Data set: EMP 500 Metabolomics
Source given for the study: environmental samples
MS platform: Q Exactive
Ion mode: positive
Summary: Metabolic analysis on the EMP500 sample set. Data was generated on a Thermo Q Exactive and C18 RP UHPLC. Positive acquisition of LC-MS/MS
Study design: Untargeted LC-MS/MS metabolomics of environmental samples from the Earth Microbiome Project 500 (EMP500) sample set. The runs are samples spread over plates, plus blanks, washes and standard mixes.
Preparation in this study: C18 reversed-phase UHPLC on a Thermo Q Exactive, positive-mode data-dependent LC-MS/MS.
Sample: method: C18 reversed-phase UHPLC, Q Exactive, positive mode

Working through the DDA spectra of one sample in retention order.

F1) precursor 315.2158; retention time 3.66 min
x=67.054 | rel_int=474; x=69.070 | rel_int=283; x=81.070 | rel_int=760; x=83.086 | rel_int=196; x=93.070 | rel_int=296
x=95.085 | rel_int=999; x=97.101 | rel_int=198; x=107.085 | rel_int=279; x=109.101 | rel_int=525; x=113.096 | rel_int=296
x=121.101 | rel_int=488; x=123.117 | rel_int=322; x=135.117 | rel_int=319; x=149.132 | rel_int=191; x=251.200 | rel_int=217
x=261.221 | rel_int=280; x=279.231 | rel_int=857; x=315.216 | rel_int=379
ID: Ion formula C17H31O5+; adduct and structure open.
Fragment ions: 67.054 = C5H7+; 69.070 = C5H9+; 81.070 = C6H9+; 83.086 = C6H11+; 93.070 = C7H9+; 95.085 = C7H11+; 97.101 = C7H13+; 107.085 = C8H11+; 109.101 = C8H13+; 113.096 = C7H13O+; 121.101 = C9H13+; 123.117 = C9H15+; 135.117 = C10H15+; 149.132 = C11H17+; 251.200 = C16H27O2+ loss of CH2O2 + H2O; 315.216 = precursor

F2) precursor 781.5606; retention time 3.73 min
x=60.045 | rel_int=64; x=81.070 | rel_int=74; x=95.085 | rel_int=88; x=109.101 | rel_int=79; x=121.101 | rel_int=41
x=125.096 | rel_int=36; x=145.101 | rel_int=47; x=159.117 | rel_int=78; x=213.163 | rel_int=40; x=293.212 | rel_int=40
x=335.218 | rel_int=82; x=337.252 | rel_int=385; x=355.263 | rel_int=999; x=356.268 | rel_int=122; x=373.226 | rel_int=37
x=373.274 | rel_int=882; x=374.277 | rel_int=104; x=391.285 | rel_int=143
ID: Ion formula C48H77O8+; adduct and structure open. Class: Steroids and steroid derivatives.
Fragment ions: 81.070 = C6H9+; 95.085 = C7H11+; 109.101 = C8H13+; 121.101 = C9H13+; 145.101 = C11H13+; 159.117 = C12H15+; 213.163 = C16H21+; 337.252 = C24H33O+; 355.263 = C24H35O2+; 373.274 = C24H37O3+; 391.285 = C24H39O4+

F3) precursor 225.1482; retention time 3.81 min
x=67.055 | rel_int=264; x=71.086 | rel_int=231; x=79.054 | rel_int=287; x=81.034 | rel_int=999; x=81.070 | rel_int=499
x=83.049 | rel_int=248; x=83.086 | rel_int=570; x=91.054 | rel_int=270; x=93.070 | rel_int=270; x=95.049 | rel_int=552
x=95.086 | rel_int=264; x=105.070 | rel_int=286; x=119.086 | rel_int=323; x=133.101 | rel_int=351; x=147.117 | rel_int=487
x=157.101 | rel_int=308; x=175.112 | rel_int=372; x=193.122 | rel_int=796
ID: Level 3: related to the [M+H]+ ion of Jasmonic acid, CCC=CCC1C(=O)CCC1CC(=O)O, with +CH2 (+14.0157 Da). Formula C13H20O3, [M+H]+. The scaffold is a hypothesis.
Fragment ions: 67.055 = C5H7+; 71.086 = C5H11+; 79.054 = C6H7+; 81.034 = C5H5O+; 81.070 = C6H9+; 83.049 = C5H7O+; 83.086 = C6H11+; 91.054 = C7H7+; 93.070 = C7H9+; 95.049 = C6H7O+; 95.086 = C7H11+; 105.070 = C8H9+; 119.086 = C9H11+; 133.101 = C10H13+ loss of C3H8O3; 147.117 = C11H15+ loss of C2H6O3

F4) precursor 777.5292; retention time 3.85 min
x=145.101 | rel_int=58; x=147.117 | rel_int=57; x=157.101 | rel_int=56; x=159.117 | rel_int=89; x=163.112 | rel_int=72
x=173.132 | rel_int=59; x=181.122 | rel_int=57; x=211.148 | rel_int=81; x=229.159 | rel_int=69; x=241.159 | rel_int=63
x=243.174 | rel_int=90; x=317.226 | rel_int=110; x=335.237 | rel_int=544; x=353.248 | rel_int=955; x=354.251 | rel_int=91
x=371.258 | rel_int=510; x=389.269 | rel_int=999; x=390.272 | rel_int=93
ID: Best ion formula, uncertain: C48H73O8+. Class: Steroids and steroid derivatives.
Fragment ions: 145.101 = C11H13+; 147.117 = C11H15+; 157.101 = C12H13+; 159.117 = C12H15+; 163.112 = C11H15O+; 173.132 = C13H17+; 181.122 = C11H17O2+; 211.148 = C16H19+; 229.159 = C16H21O+; 241.159 = C17H21O+; 243.174 = C17H23O+; 317.226 = C24H29+; 335.237 = C24H31O+; 353.248 = C24H33O2+; 371.258 = C24H35O3+; 389.269 = C24H37O4+

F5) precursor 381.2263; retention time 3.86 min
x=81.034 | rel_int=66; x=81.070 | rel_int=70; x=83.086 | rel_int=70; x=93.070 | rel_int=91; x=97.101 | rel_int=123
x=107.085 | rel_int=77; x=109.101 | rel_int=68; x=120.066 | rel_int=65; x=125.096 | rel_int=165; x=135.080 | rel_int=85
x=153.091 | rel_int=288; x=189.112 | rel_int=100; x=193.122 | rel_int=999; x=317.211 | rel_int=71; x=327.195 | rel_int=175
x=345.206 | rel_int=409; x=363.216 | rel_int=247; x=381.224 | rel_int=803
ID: Unassigned.

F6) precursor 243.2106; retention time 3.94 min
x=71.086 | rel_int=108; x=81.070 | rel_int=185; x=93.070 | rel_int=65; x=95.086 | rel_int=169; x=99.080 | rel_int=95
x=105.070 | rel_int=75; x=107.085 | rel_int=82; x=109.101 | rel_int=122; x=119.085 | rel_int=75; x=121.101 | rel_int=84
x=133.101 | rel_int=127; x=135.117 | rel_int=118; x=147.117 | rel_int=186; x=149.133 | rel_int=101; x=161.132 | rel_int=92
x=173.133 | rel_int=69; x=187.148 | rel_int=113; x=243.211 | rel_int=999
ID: Ion formula C18H27+; adduct and structure open.
Fragment ions: 71.086 = C5H11+; 81.070 = C6H9+; 93.070 = C7H9+; 95.086 = C7H11+; 105.070 = C8H9+; 107.085 = C8H11+; 109.101 = C8H13+; 119.085 = C9H11+; 121.101 = C9H13+; 133.101 = C10H13+; 135.117 = C10H15+; 147.117 = C11H15+ loss of C7H12; 149.133 = C11H17+ loss of C7H10; 161.132 = C12H17+ loss of C6H10; 173.133 = C13H17+ loss of C5H10; 187.148 = C14H19+ loss of C4H8; 243.211 = precursor

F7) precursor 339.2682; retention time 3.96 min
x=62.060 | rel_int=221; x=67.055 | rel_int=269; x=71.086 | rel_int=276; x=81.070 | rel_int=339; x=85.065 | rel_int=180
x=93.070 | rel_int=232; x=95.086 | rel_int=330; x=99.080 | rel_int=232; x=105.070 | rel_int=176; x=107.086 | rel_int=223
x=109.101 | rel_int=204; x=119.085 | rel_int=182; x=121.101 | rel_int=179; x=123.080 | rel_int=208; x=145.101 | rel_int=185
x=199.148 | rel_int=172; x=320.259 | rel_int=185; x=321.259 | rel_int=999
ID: Unknown.

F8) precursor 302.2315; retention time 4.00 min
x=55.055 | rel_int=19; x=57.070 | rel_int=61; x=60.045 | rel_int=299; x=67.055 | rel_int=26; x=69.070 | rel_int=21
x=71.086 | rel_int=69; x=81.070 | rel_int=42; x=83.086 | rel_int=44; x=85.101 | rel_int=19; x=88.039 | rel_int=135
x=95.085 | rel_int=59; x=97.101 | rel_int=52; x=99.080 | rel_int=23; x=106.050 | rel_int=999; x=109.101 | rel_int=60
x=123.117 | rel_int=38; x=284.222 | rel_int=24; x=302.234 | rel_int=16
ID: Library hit: Ser-C13:0; C16H31NO4; [M+H]+; CCCCCCCCCCCCC(=O)NC(CO)C(=O)O. The spectrum does not place double bonds or branches.
Fragment ions: 55.055 = C4H7+; 57.070 = C4H9+; 60.045 = C2H6NO+; 67.055 = C5H7+; 69.070 = C5H9+; 71.086 = C5H11+; 81.070 = C6H9+; 83.086 = C6H11+; 85.101 = C6H13+; 88.039 = C3H6NO2+; 95.085 = C7H11+; 97.101 = C7H13+; 99.080 = C6H11O+; 106.050 = C3H8NO3+; 109.101 = C8H13+; 123.117 = C9H15+; 284.222 = C16H30NO3+ loss of H2O; 302.234 = precursor

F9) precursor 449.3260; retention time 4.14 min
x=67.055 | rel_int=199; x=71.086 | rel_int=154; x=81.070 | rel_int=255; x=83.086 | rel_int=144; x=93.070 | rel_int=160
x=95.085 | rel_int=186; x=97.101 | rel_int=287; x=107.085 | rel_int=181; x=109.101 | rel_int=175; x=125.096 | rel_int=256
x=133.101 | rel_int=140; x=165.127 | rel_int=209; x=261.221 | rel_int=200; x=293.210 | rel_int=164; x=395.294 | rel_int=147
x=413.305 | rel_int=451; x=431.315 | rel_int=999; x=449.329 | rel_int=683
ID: No confident match or formula.

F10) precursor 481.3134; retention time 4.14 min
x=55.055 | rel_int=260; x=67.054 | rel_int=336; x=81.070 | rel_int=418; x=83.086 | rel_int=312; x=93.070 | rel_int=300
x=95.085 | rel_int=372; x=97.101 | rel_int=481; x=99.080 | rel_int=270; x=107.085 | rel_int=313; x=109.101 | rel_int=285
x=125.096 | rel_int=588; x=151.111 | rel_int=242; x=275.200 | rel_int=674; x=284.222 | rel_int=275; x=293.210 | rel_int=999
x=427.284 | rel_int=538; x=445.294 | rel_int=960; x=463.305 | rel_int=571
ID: Ion formula C27H45O7+; adduct and structure open.
Fragment ions: 55.055 = C4H7+; 67.054 = C5H7+; 81.070 = C6H9+; 83.086 = C6H11+; 93.070 = C7H9+; 95.085 = C7H11+; 97.101 = C7H13+; 99.080 = C6H11O+; 107.085 = C8H11+; 109.101 = C8H13+; 125.096 = C8H13O+; 151.111 = C10H15O+; 275.200 = C18H27O2+; 293.210 = C18H29O3+; 427.284 = C27H39O4+ loss of 3 H2O; 445.294 = C27H41O5+ loss of 2 H2O; 463.305 = C27H43O6+ loss of H2O

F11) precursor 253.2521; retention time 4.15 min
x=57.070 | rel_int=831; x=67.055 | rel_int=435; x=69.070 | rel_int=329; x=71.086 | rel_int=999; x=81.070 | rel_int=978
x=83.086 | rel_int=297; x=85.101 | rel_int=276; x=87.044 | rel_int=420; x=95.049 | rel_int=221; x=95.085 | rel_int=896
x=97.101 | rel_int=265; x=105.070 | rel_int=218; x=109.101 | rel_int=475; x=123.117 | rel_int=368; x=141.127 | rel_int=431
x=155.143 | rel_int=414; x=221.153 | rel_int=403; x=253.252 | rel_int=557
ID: Ion formula C17H33O+; adduct and structure open.
Fragment ions: 57.070 = C4H9+; 67.055 = C5H7+; 69.070 = C5H9+; 71.086 = C5H11+; 81.070 = C6H9+; 83.086 = C6H11+; 85.101 = C6H13+; 95.085 = C7H11+; 97.101 = C7H13+; 109.101 = C8H13+; 123.117 = C9H15+; 141.127 = C9H17O+; 155.143 = C10H19O+ loss of C7H14; 253.252 = precursor

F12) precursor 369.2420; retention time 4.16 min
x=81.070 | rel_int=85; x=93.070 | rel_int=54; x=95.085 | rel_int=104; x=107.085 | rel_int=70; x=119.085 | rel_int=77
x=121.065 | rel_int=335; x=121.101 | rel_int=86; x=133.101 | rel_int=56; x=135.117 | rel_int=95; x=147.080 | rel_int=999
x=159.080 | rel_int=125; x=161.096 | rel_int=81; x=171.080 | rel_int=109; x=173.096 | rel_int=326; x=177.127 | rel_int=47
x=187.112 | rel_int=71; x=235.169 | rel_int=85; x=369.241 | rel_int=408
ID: Level 3: related to the [M+H-2H2O]+ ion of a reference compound, CC(CCCO)C1CCC2C3C(O)CC4=CC(=O)C=CC4(C)C3CCC12C, with +O2 (+31.9898 Da). That gives C24H33O3+. The formula is firmer than the structure.
Fragment ions: 95.085 = C7H11+; 107.085 = C8H11+; 119.085 = C9H11+; 121.065 = C8H9O+; 121.101 = C9H13+; 133.101 = C10H13+; 135.117 = C10H15+; 147.080 = C10H11O+; 159.080 = C11H11O+; 161.096 = C11H13O+; 171.080 = C12H11O+; 173.096 = C12H13O+; 187.112 = C13H15O+; 235.169 = C15H23O2+; 369.241 = precursor

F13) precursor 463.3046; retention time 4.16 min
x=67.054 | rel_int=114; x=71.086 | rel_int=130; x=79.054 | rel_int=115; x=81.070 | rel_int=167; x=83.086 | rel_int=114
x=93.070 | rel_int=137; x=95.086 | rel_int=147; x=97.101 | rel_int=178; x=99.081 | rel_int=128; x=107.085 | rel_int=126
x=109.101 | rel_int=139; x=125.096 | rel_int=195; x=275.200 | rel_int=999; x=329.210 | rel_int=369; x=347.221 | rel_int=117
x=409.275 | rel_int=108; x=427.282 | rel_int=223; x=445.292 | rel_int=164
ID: Best ion formula, uncertain: C27H43O6+. Co-elutes with F10, which gives this ion as a fragment: possibly formed in the source.
Fragment ions: 67.054 = C5H7+; 71.086 = C5H11+; 79.054 = C6H7+; 81.070 = C6H9+; 83.086 = C6H11+; 93.070 = C7H9+; 95.086 = C7H11+; 97.101 = C7H13+; 99.081 = C6H11O+; 107.085 = C8H11+; 109.101 = C8H13+; 125.096 = C8H13O+; 275.200 = C18H27O2+; 329.210 = C21H29O3+; 347.221 = C21H31O4+; 409.275 = C27H37O3+ loss of 3 H2O; 427.282 = C27H39O4+ loss of 2 H2O; 445.292 = C27H41O5+ loss of H2O

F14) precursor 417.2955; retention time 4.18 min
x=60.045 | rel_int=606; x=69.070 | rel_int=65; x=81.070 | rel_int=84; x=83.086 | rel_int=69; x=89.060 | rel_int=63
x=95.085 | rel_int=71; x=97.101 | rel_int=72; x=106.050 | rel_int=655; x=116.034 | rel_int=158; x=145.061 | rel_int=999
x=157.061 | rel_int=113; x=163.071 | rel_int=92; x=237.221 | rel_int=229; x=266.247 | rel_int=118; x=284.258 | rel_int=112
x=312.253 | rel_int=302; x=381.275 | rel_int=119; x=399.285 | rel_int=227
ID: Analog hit: 3-hydroxyhexadecanoyl serine | CCCCCCCCCCCCCC(O)CC(=O)NC(CO)C(=O)O | [M+H]+ | delta +57.0215 | +C2H3NO. Ion C21H41N2O6+, neutral C21H40N2O6. The formula is firmer than the structure.
Fragment ions: 60.045 = C2H6NO+; 69.070 = C5H9+; 81.070 = C6H9+; 83.086 = C6H11+; 95.085 = C7H11+; 97.101 = C7H13+; 106.050 = C3H8NO3+; 145.061 = C5H9N2O3+; 163.071 = C5H11N2O4+; 237.221 = C16H29O+; 381.275 = C21H37N2O4+ loss of 2 H2O; 399.285 = C21H39N2O5+ loss of H2O

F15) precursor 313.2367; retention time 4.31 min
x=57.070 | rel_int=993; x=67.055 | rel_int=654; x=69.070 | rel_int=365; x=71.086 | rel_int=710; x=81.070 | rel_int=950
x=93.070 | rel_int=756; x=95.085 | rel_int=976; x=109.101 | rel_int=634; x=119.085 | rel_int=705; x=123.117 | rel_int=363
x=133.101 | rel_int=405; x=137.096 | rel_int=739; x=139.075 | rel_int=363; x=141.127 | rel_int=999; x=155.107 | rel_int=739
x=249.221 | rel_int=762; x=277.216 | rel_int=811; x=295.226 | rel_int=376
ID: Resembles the [M+H-H2O]+ spectrum of 8-hydroxy-8-(3-octyloxiran-2-yl)octanoic acid (CCCCCCCCC1OC1C(O)CCCCCCC(=O)O, m/z 297.2424); the precursor differs by +O. That gives C18H33O4+. Treat the relationship as a lead only.
Fragment ions: 57.070 = C4H9+; 67.055 = C5H7+; 69.070 = C5H9+; 71.086 = C5H11+; 81.070 = C6H9+; 93.070 = C7H9+; 95.085 = C7H11+; 109.101 = C8H13+; 119.085 = C9H11+; 123.117 = C9H15+; 137.096 = C9H13O+; 139.075 = C8H11O2+; 141.127 = C9H17O+; 249.221 = C17H29O+ loss of CH2O2 + H2O; 277.216 = C18H29O2+ loss of 2 H2O; 295.226 = C18H31O3+ loss of H2O

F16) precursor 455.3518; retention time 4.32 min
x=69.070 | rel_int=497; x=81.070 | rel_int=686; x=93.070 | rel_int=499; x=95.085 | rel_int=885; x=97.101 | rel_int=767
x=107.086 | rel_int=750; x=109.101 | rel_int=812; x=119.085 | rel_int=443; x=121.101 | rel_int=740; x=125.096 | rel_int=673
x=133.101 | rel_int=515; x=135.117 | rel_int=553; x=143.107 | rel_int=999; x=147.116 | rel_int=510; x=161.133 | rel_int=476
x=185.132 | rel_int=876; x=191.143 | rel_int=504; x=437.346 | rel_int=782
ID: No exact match. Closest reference: Panaxatriol, CC1(C)CCCC(C)(C2CCC3(C)C2C(O)CC2C4(C)CCC(O)C(C)(C)C4C(O)CC23C)O1 ([M+H-H2O]+ 459.3833), shifted by -4.0313 (-H4). Ion formula C30H47O3+. The formula is firmer than the structure.
Fragment ions: 69.070 = C5H9+; 81.070 = C6H9+; 93.070 = C7H9+; 95.085 = C7H11+; 107.086 = C8H11+; 109.101 = C8H13+; 119.085 = C9H11+; 121.101 = C9H13+; 133.101 = C10H13+; 135.117 = C10H15+; 147.116 = C11H15+; 161.133 = C12H17+; 185.132 = C14H17+

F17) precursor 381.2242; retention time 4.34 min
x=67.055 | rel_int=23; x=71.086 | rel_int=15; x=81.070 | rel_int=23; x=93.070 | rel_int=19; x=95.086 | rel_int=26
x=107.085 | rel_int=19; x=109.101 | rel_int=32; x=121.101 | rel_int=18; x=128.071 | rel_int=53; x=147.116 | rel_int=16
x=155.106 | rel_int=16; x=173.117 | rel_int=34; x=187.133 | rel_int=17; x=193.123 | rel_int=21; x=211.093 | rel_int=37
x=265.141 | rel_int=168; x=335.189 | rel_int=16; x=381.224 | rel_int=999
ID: Ion formula C19H34NaO6+; adduct and structure open. Another ion of the same compound would help confirm this.
Fragment ions: 67.055 = C5H7+; 71.086 = C5H11+; 81.070 = C6H9+; 93.070 = C7H9+; 95.086 = C7H11+; 107.085 = C8H11+; 109.101 = C8H13+; 121.101 = C9H13+; 147.116 = C11H15+; 155.106 = C9H15O2+; 173.117 = C9H17O3+; 187.133 = C10H19O3+; 193.123 = C12H17O2+; 211.093 = C9H16NaO4+; 265.141 = C13H22NaO4+; 381.224 = precursor

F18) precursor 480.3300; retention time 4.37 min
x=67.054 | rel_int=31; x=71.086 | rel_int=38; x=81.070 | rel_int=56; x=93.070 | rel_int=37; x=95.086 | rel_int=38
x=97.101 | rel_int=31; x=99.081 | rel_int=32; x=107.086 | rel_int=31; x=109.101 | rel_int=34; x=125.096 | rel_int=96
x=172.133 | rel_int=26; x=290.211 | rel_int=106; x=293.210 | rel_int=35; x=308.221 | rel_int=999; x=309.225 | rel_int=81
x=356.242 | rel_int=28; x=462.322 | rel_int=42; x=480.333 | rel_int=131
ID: Ion formula C27H46NO6+; adduct and structure open.
Fragment ions: 81.070 = C6H9+; 125.096 = C8H13O+; 290.211 = C18H28NO2+; 308.221 = C18H30NO3+; 462.322 = C27H44NO5+ loss of H2O; 480.333 = precursor

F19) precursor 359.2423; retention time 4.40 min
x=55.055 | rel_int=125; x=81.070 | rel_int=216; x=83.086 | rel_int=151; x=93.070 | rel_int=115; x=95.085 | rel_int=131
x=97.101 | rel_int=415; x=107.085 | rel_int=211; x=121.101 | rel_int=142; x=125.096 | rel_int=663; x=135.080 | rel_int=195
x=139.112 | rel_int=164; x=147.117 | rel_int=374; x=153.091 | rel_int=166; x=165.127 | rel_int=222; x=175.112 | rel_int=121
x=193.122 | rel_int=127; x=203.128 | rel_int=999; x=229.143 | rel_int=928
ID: C19H35O6+; most likely C19H34O6 as [M+H]+. No structure assigned. Class: Fatty Acyls.
Fragment ions: 55.055 = C4H7+; 81.070 = C6H9+; 83.086 = C6H11+; 93.070 = C7H9+; 95.085 = C7H11+; 97.101 = C7H13+; 107.085 = C8H11+; 121.101 = C9H13+; 125.096 = C8H13O+; 135.080 = C9H11O+; 139.112 = C9H15O+; 147.117 = C11H15+; 153.091 = C9H13O2+; 165.127 = C11H17O+; 175.112 = C12H15O+; 193.122 = C12H17O2+; 203.128 = C10H19O4+; 229.143 = C12H21O4+

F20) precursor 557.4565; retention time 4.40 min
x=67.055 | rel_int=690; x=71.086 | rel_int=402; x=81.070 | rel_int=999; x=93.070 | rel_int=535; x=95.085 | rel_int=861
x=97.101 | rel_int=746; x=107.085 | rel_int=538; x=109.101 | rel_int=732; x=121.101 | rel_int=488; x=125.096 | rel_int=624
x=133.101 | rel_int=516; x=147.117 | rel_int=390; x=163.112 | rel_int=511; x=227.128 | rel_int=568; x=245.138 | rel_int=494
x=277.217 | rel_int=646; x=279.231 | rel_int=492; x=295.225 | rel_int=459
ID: Ion formula C36H61O4+; adduct and structure open. Class: Fatty Acyls.
Fragment ions: 67.055 = C5H7+; 71.086 = C5H11+; 81.070 = C6H9+; 93.070 = C7H9+; 95.085 = C7H11+; 97.101 = C7H13+; 107.085 = C8H11+; 109.101 = C8H13+; 121.101 = C9H13+; 125.096 = C8H13O+; 133.101 = C10H13+; 147.117 = C11H15+; 163.112 = C11H15O+; 227.128 = C12H19O4+; 277.217 = C18H29O2+; 279.231 = C18H31O2+; 295.225 = C18H31O3+
